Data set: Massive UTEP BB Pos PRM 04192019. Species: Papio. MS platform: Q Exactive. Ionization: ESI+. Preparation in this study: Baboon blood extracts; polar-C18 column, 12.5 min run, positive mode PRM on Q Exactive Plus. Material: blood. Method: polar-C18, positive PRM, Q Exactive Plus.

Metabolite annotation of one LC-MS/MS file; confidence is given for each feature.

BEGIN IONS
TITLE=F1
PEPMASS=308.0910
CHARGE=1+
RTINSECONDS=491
55.055 168 C4H7+
67.055 634 C5H7+
69.070 177
81.070 999
82.074 192
95.086 953
96.089 232
109.101 466
123.117 206
137.132 130
END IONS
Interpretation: Formula only (level 4): ion C18H14NO4+; adduct uncertain.

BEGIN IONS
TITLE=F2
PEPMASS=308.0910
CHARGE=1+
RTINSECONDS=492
55.055 133 C4H7+
67.055 526 C5H7+
69.070 155
81.070 999
82.074 163
95.086 902
96.089 210
109.101 422
123.117 184
137.132 127
END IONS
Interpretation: Formula only (level 4): ion C18H14NO4+; adduct uncertain.

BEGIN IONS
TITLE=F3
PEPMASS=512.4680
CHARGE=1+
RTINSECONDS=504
57.071 43 C4H9+
60.081 108 C3H10N+
85.029 999 C4H5O2+
86.097 107 C5H12N+
89.060 38
125.000 41
184.073 293
225.818 20
339.184 24
512.465 438 C31H62NO4+ (precursor)
END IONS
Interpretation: The ion is C31H62NO4+.

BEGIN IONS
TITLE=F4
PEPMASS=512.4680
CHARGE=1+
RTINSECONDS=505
57.034 26
57.071 37
60.081 112 C3H10N+
71.086 26
85.029 999 C4H5O2+
86.097 27
144.102 22
184.073 66
453.393 27
512.465 486 C31H62NO4+ (precursor)
END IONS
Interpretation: Fragments are those of a acylcarnitine. Mass fits CAR 24:0, C31H61NO4, as [M+H]+. The spectrum gives chain length, not branching or attachment site.

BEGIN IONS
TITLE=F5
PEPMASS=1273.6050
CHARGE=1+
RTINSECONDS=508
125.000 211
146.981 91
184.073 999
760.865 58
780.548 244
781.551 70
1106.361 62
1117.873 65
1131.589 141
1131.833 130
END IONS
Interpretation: Not annotated.

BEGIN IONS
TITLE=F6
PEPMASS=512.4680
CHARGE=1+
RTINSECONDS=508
57.071 72 C4H9+
60.081 145 C3H10N+
71.086 33
85.029 999 C4H5O2+
86.097 188 C5H12N+
89.060 24
125.000 118
133.086 24
184.073 447
283.262 35
END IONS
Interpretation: acylcarnitine; CAR 24:0; C31H61NO4; [M+H]+. Branching and the place of the chain on the backbone are not determined.

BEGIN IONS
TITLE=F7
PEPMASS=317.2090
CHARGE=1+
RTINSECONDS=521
67.055 667 C5H7+
81.070 999 C6H9+
91.055 759 C7H7+
93.070 414 C7H9+
95.086 423 C7H11+
105.070 967 C8H9+
107.086 732 C8H11+
119.085 768 C9H11+
121.101 845 C9H13+
133.101 857 C10H13+
END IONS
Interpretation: Likely formula C20H28O3 ([M+H]+, ion C20H29O3+).

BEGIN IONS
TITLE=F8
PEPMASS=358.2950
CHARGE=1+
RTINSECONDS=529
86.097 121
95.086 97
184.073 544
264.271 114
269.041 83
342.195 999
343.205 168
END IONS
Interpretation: Unassigned.

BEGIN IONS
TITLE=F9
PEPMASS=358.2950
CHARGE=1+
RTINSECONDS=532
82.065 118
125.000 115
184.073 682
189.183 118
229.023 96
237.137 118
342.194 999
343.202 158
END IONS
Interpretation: Unassigned.

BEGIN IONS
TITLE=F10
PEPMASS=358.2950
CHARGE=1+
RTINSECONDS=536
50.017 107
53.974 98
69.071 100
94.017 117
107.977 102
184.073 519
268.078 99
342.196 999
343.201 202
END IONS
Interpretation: No confident match or formula.

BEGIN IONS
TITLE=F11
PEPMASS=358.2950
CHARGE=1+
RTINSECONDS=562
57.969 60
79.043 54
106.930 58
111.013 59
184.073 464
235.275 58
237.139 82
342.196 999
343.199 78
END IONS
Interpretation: No annotation.

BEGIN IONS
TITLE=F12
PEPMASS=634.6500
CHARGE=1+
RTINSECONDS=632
57.071 765 C4H9+
59.050 640 C3H7O+
67.055 590 C5H7+
71.086 948 C5H11+
89.060 999
95.086 656 C7H11+
141.078 663
END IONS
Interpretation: Best ion formula, uncertain: C42H84NO2+.
